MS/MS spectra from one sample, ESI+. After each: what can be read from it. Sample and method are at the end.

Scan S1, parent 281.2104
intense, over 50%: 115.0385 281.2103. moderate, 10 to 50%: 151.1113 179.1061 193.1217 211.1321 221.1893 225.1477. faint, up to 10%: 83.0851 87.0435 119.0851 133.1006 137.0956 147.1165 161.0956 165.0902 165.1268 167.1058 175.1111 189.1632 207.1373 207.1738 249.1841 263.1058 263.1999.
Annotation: Ion formula C17H29O3+; adduct and structure open. Retention time: 8.9 min.
Annotated peaks: m/z 83.0851 C6H11+ | m/z 115.0385 C5H7O3+ | m/z 119.0851 C9H11+ | m/z 133.1006 C10H13+ | m/z 137.0956 C9H13O+ | m/z 151.1113 C10H15O+ | m/z 179.1061 C11H15O2+ | m/z 193.1217 C12H17O2+ loss of C5H12O | m/z 207.1373 C13H19O2+ loss of C4H10O | m/z 207.1738 C14H23O+ loss of C3H6O2 | m/z 211.1321 C12H19O3+ loss of C5H10 | m/z 221.1893 C15H25O+ loss of C2H4O2 | m/z 225.1477 C13H21O3+ loss of C4H8 | m/z 249.1841 C16H25O2+ loss of CH4O | m/z 281.2103 precursor

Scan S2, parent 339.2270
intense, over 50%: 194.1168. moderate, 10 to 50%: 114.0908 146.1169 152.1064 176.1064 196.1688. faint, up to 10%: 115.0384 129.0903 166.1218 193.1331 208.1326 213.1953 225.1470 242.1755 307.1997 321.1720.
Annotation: C18H31N2O4+; most likely C18H30N2O4 as [M+H]+. No structure assigned. Retention time: 8.9 min.
Annotated peaks: m/z 114.0908 C6H12NO+ | m/z 129.0903 C7H13O2+ | m/z 146.1169 C7H16NO2+ | m/z 152.1064 C9H14NO+ | m/z 176.1064 C11H14NO+ | m/z 193.1331 C11H17N2O+ | m/z 194.1168 C11H16NO2+ | m/z 196.1688 C12H22NO+ | m/z 213.1953 C12H25N2O+

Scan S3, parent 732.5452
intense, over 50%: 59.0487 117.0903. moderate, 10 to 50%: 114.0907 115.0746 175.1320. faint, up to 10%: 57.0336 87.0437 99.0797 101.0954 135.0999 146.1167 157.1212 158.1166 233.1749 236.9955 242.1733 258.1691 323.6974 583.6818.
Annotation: Best structure, with high confidence: PPG (12), CC(O)COC(C)COC(C)COC(C)COC(C)COC(C)COC(C)COC(C)COC(C)COC(C)COC(C)COC(C)CO (C36H74O13, [M+NH4]+). Likely class: Organooxygen compounds. Retention time: 8.9 min.
Annotated peaks: m/z 57.0336 C3H5O+ | m/z 59.0487 C3H7O+ | m/z 99.0797 C6H11O+ | m/z 101.0954 C6H13O+ | m/z 115.0746 C6H11O2+ | m/z 117.0903 C6H13O2+ | m/z 175.1320 C9H19O3+ | m/z 258.1691 C13H24NO4+
Chance of each structure for C36H74O13 [M+NH4]+: PPG (12), CC(O)COC(C)COC(C)COC(C)COC(C)COC(C)COC(C)COC(C)COC(C)COC(C)COC(C)COC(C)CO (0.92) | other (0.08)

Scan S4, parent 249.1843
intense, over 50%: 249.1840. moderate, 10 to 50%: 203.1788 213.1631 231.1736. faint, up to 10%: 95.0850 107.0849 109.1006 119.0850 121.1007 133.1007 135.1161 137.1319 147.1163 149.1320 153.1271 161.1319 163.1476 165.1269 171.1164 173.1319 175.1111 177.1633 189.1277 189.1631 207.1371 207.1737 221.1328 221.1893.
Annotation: Ion formula C16H25O2+; adduct and structure open. Retention time: 8.9 min.
Annotated peaks: m/z 95.0850 C7H11+ | m/z 107.0849 C8H11+ | m/z 109.1006 C8H13+ | m/z 121.1007 C9H13+ | m/z 133.1007 C10H13+ | m/z 135.1161 C10H15+ | m/z 147.1163 C11H15+ | m/z 149.1320 C11H17+ | m/z 161.1319 C12H17+ loss of C4H8O2 | m/z 163.1476 C12H19+ loss of C4H6O2 | m/z 165.1269 C11H17O+ loss of C5H8O | m/z 171.1164 C13H15+ loss of C3H10O2 | m/z 173.1319 C13H17+ loss of C3H8O2 | m/z 177.1633 C13H21+ loss of C3H4O2 | m/z 189.1631 C14H21+ loss of C2H4O2 | m/z 203.1788 C15H23+ loss of CH2O2 | m/z 207.1371 C13H19O2+ loss of C3H6 | m/z 207.1737 C14H23O+ loss of C2H2O | m/z 213.1631 C16H21+ loss of 2 H2O | m/z 221.1893 C15H25O+ loss of CO | m/z 231.1736 C16H23O+ loss of H2O | m/z 249.1840 precursor

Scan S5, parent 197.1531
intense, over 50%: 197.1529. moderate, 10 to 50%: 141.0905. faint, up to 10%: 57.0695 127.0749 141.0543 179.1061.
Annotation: C12H21O2+; most likely C12H20O2 as [M+H]+. No structure assigned. Retention time: 8.9 min.
Annotated peaks: m/z 57.0695 C4H9+ | m/z 141.0905 C8H13O2+ loss of C4H8 | m/z 197.1529 precursor

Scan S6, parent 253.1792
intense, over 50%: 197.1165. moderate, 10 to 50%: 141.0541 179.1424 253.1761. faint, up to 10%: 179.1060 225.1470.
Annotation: C15H25O3+; most likely C15H24O3 as [M+H]+. No structure assigned. Retention time: 9.0 min.
Annotated peaks: m/z 141.0541 C7H9O3+ | m/z 179.1060 C11H15O2+ loss of C4H10O | m/z 179.1424 C12H19O+ loss of C3H6O2 | m/z 197.1165 C11H17O3+ loss of C4H8 | m/z 225.1470 C13H21O3+ loss of C2H4 | m/z 253.1761 precursor

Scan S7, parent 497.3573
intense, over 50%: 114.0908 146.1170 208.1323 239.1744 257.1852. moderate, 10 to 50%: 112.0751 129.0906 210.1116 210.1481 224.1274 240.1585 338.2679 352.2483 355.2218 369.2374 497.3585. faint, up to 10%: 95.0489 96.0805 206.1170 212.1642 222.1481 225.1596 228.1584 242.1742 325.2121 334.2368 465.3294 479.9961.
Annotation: Tentative composition C27H49N2O6+. Retention time: 9.0 min.
Annotated peaks: m/z 95.0489 C6H7O+ | m/z 112.0751 C6H10NO+ | m/z 114.0908 C6H12NO+ | m/z 129.0906 C7H13O2+ | m/z 146.1170 C7H16NO2+ | m/z 206.1170 C12H16NO2+ | m/z 208.1323 C12H18NO2+ | m/z 210.1116 C11H16NO3+ | m/z 210.1481 C12H20NO2+ | m/z 224.1274 C12H18NO3+ | m/z 225.1596 C12H21N2O2+ | m/z 239.1744 C13H23N2O2+ | m/z 240.1585 C13H22NO3+ | m/z 242.1742 C13H24NO3+ | m/z 257.1852 C13H25N2O3+ | m/z 325.2121 C17H29N2O4+ | m/z 338.2679 C20H36NO3+ | m/z 352.2483 C20H34NO4+ | m/z 355.2218 C18H31N2O5+ | m/z 369.2374 C19H33N2O5+ | m/z 465.3294 C26H45N2O5+ loss of CH4O | m/z 497.3585 precursor

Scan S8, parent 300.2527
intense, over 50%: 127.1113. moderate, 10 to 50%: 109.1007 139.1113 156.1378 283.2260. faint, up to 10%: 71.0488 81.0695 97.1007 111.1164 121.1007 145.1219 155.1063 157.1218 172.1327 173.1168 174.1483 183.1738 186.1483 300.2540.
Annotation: Ion formula C17H34NO3+; adduct and structure open. Retention time: 9.1 min.
Annotated peaks: m/z 109.1007 C8H13+ | m/z 111.1164 C8H15+ | m/z 121.1007 C9H13+ | m/z 127.1113 C8H15O+ | m/z 139.1113 C9H15O+ | m/z 145.1219 C8H17O2+ | m/z 156.1378 C9H18NO+ | m/z 157.1218 C9H17O2+ | m/z 172.1327 C9H18NO2+ | m/z 173.1168 C9H17O3+ | m/z 174.1483 C9H20NO2+ | m/z 183.1738 C12H23O+ | m/z 283.2260 C17H31O3+ loss of NH3 | m/z 300.2540 precursor

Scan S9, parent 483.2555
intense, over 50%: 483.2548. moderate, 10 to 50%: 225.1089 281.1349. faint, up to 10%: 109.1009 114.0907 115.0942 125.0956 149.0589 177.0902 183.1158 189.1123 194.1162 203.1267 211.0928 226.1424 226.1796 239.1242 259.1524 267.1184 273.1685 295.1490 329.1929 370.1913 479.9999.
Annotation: C23H40NaO9+; most likely C23H40O9 as [M+Na]+. No structure assigned. Likely class: Glycerolipids. Retention time: 9.1 min.
Annotated peaks: m/z 189.1123 C9H17O4+ | m/z 203.1267 C10H19O4+ | m/z 211.0928 C9H16NaO4+ | m/z 225.1089 C10H18NaO4+ | m/z 239.1242 C11H20NaO4+ | m/z 259.1524 C13H23O5+ | m/z 267.1184 C12H20NaO5+ | m/z 281.1349 C13H22NaO5+ | m/z 329.1929 C15H30NaO6+ | m/z 483.2548 precursor

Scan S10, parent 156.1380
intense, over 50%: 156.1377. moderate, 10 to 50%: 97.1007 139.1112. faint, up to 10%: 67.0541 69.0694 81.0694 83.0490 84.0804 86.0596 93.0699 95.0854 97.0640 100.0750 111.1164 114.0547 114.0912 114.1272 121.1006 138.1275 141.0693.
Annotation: Ion formula C9H18NO+; adduct and structure open. May be an in-source fragment of S8. Retention time: 9.1 min.
Annotated peaks: m/z 69.0694 C5H9+ loss of C4H9NO | m/z 81.0694 C6H9+ loss of C3H9NO | m/z 86.0596 C4H8NO+ loss of C5H10 | m/z 95.0854 C7H11+ loss of C2H7NO | m/z 97.0640 C6H9O+ loss of C3H9N | m/z 97.1007 C7H13+ loss of C2H5NO | m/z 100.0750 C5H10NO+ loss of C4H8 | m/z 111.1164 C8H15+ loss of CH3NO | m/z 114.0912 C6H12NO+ loss of C3H6 | m/z 114.1272 C7H16N+ loss of C2H2O | m/z 121.1006 C9H13+ loss of H2O + NH3 | m/z 139.1112 C9H15O+ loss of NH3 | m/z 156.1377 precursor

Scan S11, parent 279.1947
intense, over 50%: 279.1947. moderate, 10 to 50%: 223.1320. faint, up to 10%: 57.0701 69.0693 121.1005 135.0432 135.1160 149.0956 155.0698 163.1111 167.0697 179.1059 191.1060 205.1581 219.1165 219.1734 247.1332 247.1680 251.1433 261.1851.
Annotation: Ion formula C17H27O3+; adduct and structure open. Retention time: 9.1 min.
Annotated peaks: m/z 57.0701 C4H9+ | m/z 69.0693 C5H9+ | m/z 135.0432 C8H7O2+ | m/z 149.0956 C10H13O+ | m/z 155.0698 C8H11O3+ | m/z 163.1111 C11H15O+ | m/z 167.0697 C9H11O3+ | m/z 179.1059 C11H15O2+ | m/z 191.1060 C12H15O2+ loss of C5H12O | m/z 205.1581 C14H21O+ loss of C3H6O2 | m/z 219.1734 C15H23O+ loss of C2H4O2 | m/z 223.1320 C13H19O3+ loss of C4H8 | m/z 247.1680 C16H23O2+ loss of CH4O | m/z 279.1947 precursor

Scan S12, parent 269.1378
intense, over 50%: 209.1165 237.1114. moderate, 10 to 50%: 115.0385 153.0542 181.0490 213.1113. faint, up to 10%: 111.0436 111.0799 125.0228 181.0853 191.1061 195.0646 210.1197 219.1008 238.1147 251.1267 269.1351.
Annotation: Ion formula C14H21O5+; adduct and structure open. Retention time: 9.2 min.
Annotated peaks: m/z 115.0385 C5H7O3+ | m/z 153.0542 C8H9O3+ | m/z 181.0490 C9H9O4+ loss of C5H12O | m/z 181.0853 C10H13O3+ loss of C4H8O2 | m/z 191.1061 C12H15O2+ loss of C2H6O3 | m/z 209.1165 C12H17O3+ loss of C2H4O2 | m/z 213.1113 C11H17O4+ loss of C3H4O | m/z 237.1114 C13H17O4+ loss of CH4O | m/z 269.1351 precursor

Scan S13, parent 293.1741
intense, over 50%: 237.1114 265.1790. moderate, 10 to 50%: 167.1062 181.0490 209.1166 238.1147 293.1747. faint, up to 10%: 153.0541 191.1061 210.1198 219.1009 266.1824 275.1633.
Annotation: Ion formula C17H25O4+; adduct and structure open. Retention time: 9.2 min.
Annotated peaks: m/z 167.1062 C10H15O2+ | m/z 181.0490 C9H9O4+ | m/z 191.1061 C12H15O2+ | m/z 209.1166 C12H17O3+ loss of C5H8O | m/z 219.1009 C13H15O3+ loss of C4H10O | m/z 237.1114 C13H17O4+ loss of C4H8 | m/z 265.1790 C16H25O3+ loss of CO | m/z 293.1747 precursor

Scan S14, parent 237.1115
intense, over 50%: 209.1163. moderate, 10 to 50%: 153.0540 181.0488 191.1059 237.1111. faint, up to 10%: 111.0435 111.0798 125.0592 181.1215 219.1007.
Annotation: Ion formula C13H17O4+; adduct and structure open. Retention time: 9.2 min.
Annotated peaks: m/z 111.0435 C6H7O2+ | m/z 153.0540 C8H9O3+ loss of C5H8O | m/z 181.0488 C9H9O4+ loss of C4H8 | m/z 191.1059 C12H15O2+ loss of CH2O2 | m/z 209.1163 C12H17O3+ loss of CO | m/z 219.1007 C13H15O3+ loss of H2O | m/z 237.1111 precursor

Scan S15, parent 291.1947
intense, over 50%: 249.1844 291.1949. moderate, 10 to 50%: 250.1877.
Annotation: Ion formula C18H27O3+; adduct and structure open. Retention time: 9.2 min.
Annotated peaks: m/z 249.1844 C16H25O2+ loss of C2H2O | m/z 291.1949 precursor

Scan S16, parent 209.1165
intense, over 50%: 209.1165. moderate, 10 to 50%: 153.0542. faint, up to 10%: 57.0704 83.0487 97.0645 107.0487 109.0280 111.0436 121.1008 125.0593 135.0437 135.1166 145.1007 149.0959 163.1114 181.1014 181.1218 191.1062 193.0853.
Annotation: Ion formula C12H17O3+; adduct and structure open. Retention time: 9.2 min.
Annotated peaks: m/z 57.0704 C4H9+ | m/z 83.0487 C5H7O+ | m/z 97.0645 C6H9O+ | m/z 107.0487 C7H7O+ | m/z 109.0280 C6H5O2+ | m/z 111.0436 C6H7O2+ loss of C6H10O | m/z 121.1008 C9H13+ loss of C3H4O3 | m/z 125.0593 C7H9O2+ loss of C5H8O | m/z 135.0437 C8H7O2+ loss of C4H10O | m/z 135.1166 C10H15+ loss of C2H2O3 | m/z 145.1007 C11H13+ loss of CH2O2 + H2O | m/z 149.0959 C10H13O+ loss of C2H4O2 | m/z 153.0542 C8H9O3+ loss of C4H8 | m/z 163.1114 C11H15O+ loss of CH2O2 | m/z 181.1218 C11H17O2+ loss of CO | m/z 191.1062 C12H15O2+ loss of H2O | m/z 193.0853 C11H13O3+ loss of CH4 | m/z 209.1165 precursor

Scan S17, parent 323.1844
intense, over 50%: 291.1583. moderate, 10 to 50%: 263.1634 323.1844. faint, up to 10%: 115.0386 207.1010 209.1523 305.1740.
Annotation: C18H27O5+; most likely C18H26O5 as [M+H]+. No structure assigned. Retention time: 9.3 min.
Annotated peaks: m/z 263.1634 C16H23O3+ loss of C2H4O2 | m/z 291.1583 C17H23O4+ loss of CH4O | m/z 323.1844 precursor

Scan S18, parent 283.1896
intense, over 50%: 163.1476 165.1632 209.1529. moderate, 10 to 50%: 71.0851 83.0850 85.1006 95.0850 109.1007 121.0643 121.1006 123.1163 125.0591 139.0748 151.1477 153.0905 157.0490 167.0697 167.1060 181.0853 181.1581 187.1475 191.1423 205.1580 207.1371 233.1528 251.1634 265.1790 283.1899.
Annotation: C16H27O4+; most likely C16H26O4 as [M+H]+. No structure assigned. Retention time: 9.3 min.
Annotated peaks: m/z 71.0851 C5H11+ | m/z 83.0850 C6H11+ | m/z 85.1006 C6H13+ | m/z 95.0850 C7H11+ | m/z 109.1007 C8H13+ | m/z 121.0643 C8H9O+ | m/z 121.1006 C9H13+ | m/z 123.1163 C9H15+ | m/z 125.0591 C7H9O2+ | m/z 139.0748 C8H11O2+ | m/z 151.1477 C11H19+ | m/z 153.0905 C9H13O2+ | m/z 157.0490 C7H9O4+ | m/z 163.1476 C12H19+ | m/z 165.1632 C12H21+ | m/z 167.0697 C9H11O3+ | m/z 167.1060 C10H15O2+ | m/z 181.0853 C10H13O3+ | m/z 181.1581 C12H21O+ | m/z 187.1475 C14H19+ loss of C2H8O4 | m/z 191.1423 C13H19O+ loss of C3H8O3 | m/z 205.1580 C14H21O+ loss of C2H6O3 | m/z 207.1371 C13H19O2+ loss of C3H8O2 | m/z 209.1529 C13H21O2+ loss of C3H6O2 | m/z 233.1528 C15H21O2+ loss of CH6O2 | m/z 251.1634 C15H23O3+ loss of CH4O | m/z 265.1790 C16H25O3+ loss of H2O | m/z 283.1899 precursor

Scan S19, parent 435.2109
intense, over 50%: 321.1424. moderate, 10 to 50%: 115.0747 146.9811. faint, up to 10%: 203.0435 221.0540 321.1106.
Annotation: C18H37NaO8P+; most likely C18H37O8P as [M+Na]+. No structure assigned. Likely class: Organic phosphoric acids and derivatives. Retention time: 9.3 min.
Annotated peaks: m/z 115.0747 C6H11O2+ | m/z 146.9811 C2H5NaO4P+ | m/z 203.0435 C6H13NaO4P+ | m/z 221.0540 C6H15NaO5P+ | m/z 321.1424 C12H27NaO6P+
Chance of each structure for C18H37O8P [M+Na]+: bis(2-butoxyethyl) 2-(4-oxobutoxy)ethyl phosphate, CCCCOCCOP(=O)(OCCOCCCC)OCCOCCCC=O (0.11) | CCCCOCCOP(=O)(OCCOCCCC)OCCOC(=O)CCC (in silico) (0.08) | CCCCOCCOP(=O)(OCCOCCCC)OCCOC(=O)C(C)C (in silico) (0.03) | other (0.78)

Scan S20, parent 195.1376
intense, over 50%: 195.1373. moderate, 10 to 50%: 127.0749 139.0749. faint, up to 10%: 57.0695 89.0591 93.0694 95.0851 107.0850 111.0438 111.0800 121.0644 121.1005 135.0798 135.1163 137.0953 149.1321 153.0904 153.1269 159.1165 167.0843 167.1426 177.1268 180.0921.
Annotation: Ion formula C12H19O2+; adduct and structure open. Retention time: 9.3 min.
Annotated peaks: m/z 57.0695 C4H9+ | m/z 111.0800 C7H11O+ loss of C5H8O | m/z 127.0749 C7H11O2+ loss of C5H8 | m/z 135.1163 C10H15+ loss of C2H4O2 | m/z 139.0749 C8H11O2+ loss of C4H8 | m/z 149.1321 C11H17+ loss of CH2O2 | m/z 153.1269 C10H17O+ loss of C2H2O | m/z 159.1165 C12H15+ loss of 2 H2O | m/z 167.1426 C11H19O+ loss of CO | m/z 177.1268 C12H17O+ loss of H2O | m/z 195.1373 precursor

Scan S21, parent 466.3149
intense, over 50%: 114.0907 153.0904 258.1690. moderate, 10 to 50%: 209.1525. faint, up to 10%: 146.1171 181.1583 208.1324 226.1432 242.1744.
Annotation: Ion formula C26H44NO6+; adduct and structure open. Retention time: 9.4 min.
Annotated peaks: m/z 114.0907 C6H12NO+ | m/z 146.1171 C7H16NO2+ | m/z 153.0904 C9H13O2+ | m/z 208.1324 C12H18NO2+ | m/z 209.1525 C13H21O2+ | m/z 226.1432 C12H20NO3+ | m/z 258.1690 C13H24NO4+

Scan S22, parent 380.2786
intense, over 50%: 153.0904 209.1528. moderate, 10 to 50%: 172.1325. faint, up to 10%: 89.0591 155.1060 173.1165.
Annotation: Ion formula C22H38NO4+; adduct and structure open. Retention time: 9.5 min.
Annotated peaks: m/z 153.0904 C9H13O2+ | m/z 155.1060 C9H15O2+ | m/z 172.1325 C9H18NO2+ | m/z 173.1165 C9H17O3+ | m/z 209.1528 C13H21O2+

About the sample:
Source given for the study: environmental samples
Instrument: Q Exactive
Setting: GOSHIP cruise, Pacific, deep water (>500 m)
Material: deep seawater dissolved organic matter
Title: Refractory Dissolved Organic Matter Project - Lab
Keywords: dissolved organic matter
Accession: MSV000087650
